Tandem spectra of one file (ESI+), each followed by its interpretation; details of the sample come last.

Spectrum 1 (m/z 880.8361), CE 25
81.071 7 C6H9+
83.086 5 C6H11+
85.102 5 C6H13+
95.086 9 C7H11+
97.102 5 C7H13+
109.102 7 C8H13+
111.117 3
123.117 3
137.133 3
239.237 3
267.268 5
299.061 2
355.069 4
578.523 5
579.536 100
580.540 5
581.544 6
606.553 5
607.567 56
Call: triacylglycerol; TG 52:0; C55H106O6; [M+NH4]+. It comes off at 15.7 min.

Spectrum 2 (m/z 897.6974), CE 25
79.055 1 C6H7+
81.071 2 C6H9+
83.087 1 C6H11+
85.102 1 C6H13+
88.113 1
95.087 2 C7H11+
97.102 1 C7H13+
109.102 2 C8H13+
119.086 1 C9H11+
121.102 1 C9H13+
123.118 1 C9H15+
351.231 3 C22H32NaO2+
547.476 5
569.457 6 C35H62NaO4+
595.473 2 C37H64NaO4+
617.458 4 C39H62NaO4+
619.471 1
621.490 1 C39H66NaO4+
643.475 2 C41H64NaO4+
647.507 1
669.487 5
897.698 100 C57H94NaO6+ precursor
Call: C57H94NaO6+; most likely C57H94O6 as [M+Na]+. No structure assigned. Likely class: Glycerolipids. Confidence 0.94. It comes off at 15.8 min.

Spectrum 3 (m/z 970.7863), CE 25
79.055 31 C6H7+
81.071 42 C6H9+
91.055 37 C7H7+
93.071 32 C7H9+
95.086 43 C7H11+
102.129 23 C6H16N+
105.071 17 C8H9+
107.087 28 C8H11+
109.102 32 C8H13+
117.071 18 C9H9+
119.086 24 C9H11+
121.102 31 C9H13+
131.087 23 C10H11+
133.102 24 C10H13+
135.118 21 C10H15+
145.102 18 C11H13+
147.117 17 C11H15+
184.074 100 C9H12O4+•
577.520 55
597.494 30 C39H65O4+
623.504 17
649.514 18 C42H67NO4+•
Call: Precursor ion composition C63H104NO6+; no structure assigned. It comes off at 15.8 min.

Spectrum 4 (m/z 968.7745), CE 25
79.055 43 C6H7+
81.071 58 C6H9+
91.055 73 C7H7+
93.071 46 C7H9+
95.086 61 C7H11+
105.071 45 C8H9+
107.087 36 C8H11+
109.102 32 C8H13+
117.071 45 C9H9+
119.086 65 C9H11+
121.102 52 C9H13+
131.087 49 C10H11+
133.102 51 C10H13+
135.118 35 C10H15+
145.102 40 C11H13+
201.165 37 C15H21+
203.180 49 C15H23+
269.227 30
339.290 52
623.508 100 C41H67O4+
647.506 81
649.523 70 C43H69O4+
Call: Best ion formula, uncertain: C63H102NO6+. It comes off at 15.8 min.

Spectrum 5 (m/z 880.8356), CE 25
81.071 8 C6H9+
83.087 4 C6H11+
85.102 5 C6H13+
95.086 11 C7H11+
97.102 6 C7H13+
109.102 8 C8H13+
111.117 3
123.117 5 C9H15+
137.133 3
197.081 3
239.238 3
267.270 5 C18H35O+
559.476 3
578.527 4
579.537 100
580.540 6
581.545 5
606.558 5
607.568 60
Call: Lipid: TG 52:0 (C55H106O6, [M+NH4]+). It comes off at 15.8 min.

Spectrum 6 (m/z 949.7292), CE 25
79.055 1 C6H7+
81.071 2 C6H9+
88.113 2
91.055 1 C7H7+
93.071 1 C7H9+
95.086 1 C7H11+
109.102 1 C8H13+
121.102 1 C9H13+
123.118 1
133.102 1 C10H13+
137.133 1 C10H17+
147.118 1 C11H15+
351.230 3
599.506 3 C37H68NaO4+
619.473 1 C39H64NaO4+
621.488 7 C39H66NaO4+
645.488 1 C41H66NaO4+
647.508 4
669.489 13 C43H66NaO4+
671.502 1
949.729 100 C61H98NaO6+ precursor
Call: C61H98NaO6+; most likely C61H98O6 as [M+Na]+. No structure assigned. Likely class: Glycerolipids. Confidence 0.95. It comes off at 15.8 min.

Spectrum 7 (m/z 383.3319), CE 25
81.071 5 C6H9+
95.086 2 C7H11+
97.102 1 C7H13+
109.102 2 C8H13+
110.926 1
133.102 1 C10H13+
157.101 1
163.148 1
173.079 1
229.776 1
247.243 1 C18H31+ loss of C9H12O
256.265 1
350.216 1
365.323 2 C27H41+ loss of H2O
383.332 100 C27H43O+ precursor
Call: The ion is C27H43O+. Likely class: Steroids and steroid derivatives. Confidence 1.00. It comes off at 15.8 min.

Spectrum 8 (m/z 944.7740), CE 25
79.055 15 C6H7+
81.071 37 C6H9+
91.055 16 C7H7+
93.071 18 C7H9+
95.086 30 C7H11+
105.071 12 C8H9+
107.086 14 C8H11+
109.102 20 C8H13+
119.086 17 C9H11+
121.102 18 C9H13+
123.118 12 C9H15+
131.086 12 C10H11+
133.102 17 C10H13+
135.118 14 C10H15+
147.117 12 C11H15+
161.133 11 C12H17+
203.180 16 C15H23+
263.238 12
337.275 32
599.506 100
623.506 38
647.506 43
Call: Level 3: TG 58:10 | C61H98O6 | [M+NH4]+. It comes off at 15.9 min.

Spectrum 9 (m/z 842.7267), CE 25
81.071 33 C6H9+
83.087 15 C6H11+
95.086 37 C7H11+
109.102 21 C8H13+
119.086 15 C9H11+
121.102 25 C9H13+
133.102 16 C10H13+
135.118 19 C10H15+
203.181 17 C15H23+
311.259 15
313.275 14
339.290 15
521.459 100
543.442 25
545.459 16
547.473 17
549.490 43 C35H65O4+
569.460 36 C37H61O4+
571.475 40 C37H63O4+
573.490 23 C37H65O4+
575.506 83
597.487 14
Call: triacylglycerol; TG 50:5; C53H92O6; [M+NH4]+. It comes off at 15.9 min.

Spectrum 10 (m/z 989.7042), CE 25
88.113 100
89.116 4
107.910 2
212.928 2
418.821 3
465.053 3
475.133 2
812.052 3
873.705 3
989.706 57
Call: Unknown. It comes off at 15.9 min.

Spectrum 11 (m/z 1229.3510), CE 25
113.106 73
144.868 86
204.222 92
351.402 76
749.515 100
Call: No annotation. It comes off at 16.0 min.

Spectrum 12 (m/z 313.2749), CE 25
81.071 21 C6H9+
83.086 19 C6H11+
85.102 12 C6H13+
90.978 15
95.086 24 C7H11+
97.102 15 C7H13+
109.102 24 C8H13+
111.118 9 C8H15+
121.102 8 C9H13+ loss of C10H24O3
123.118 12 C9H15+ loss of C10H22O3
135.118 6 C10H15+ loss of C9H22O3
175.148 6
207.212 6 C15H27+ loss of C4H10O3
217.196 16 C16H25+ loss of C3H12O3
225.222 7 C15H29O+ loss of C4H8O2
235.207 11
253.217 7
257.249 7 C16H33O2+ loss of C3H4O
271.228 44 C16H31O3+ loss of C3H6
277.218 10
295.228 12
313.275 100 C19H37O3+ precursor
Call: The ion is C19H37O3+. Confidence 0.99. It comes off at 16.0 min.

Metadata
Source: Mus musculus
Acquired on: Thermo Q Exactive Plus Orbitrap
Genotype: wild type
Treatment: high-fat diet
Time: 16 weeks
Material: liver
Method: positive mode, reversed phase C18
Sample: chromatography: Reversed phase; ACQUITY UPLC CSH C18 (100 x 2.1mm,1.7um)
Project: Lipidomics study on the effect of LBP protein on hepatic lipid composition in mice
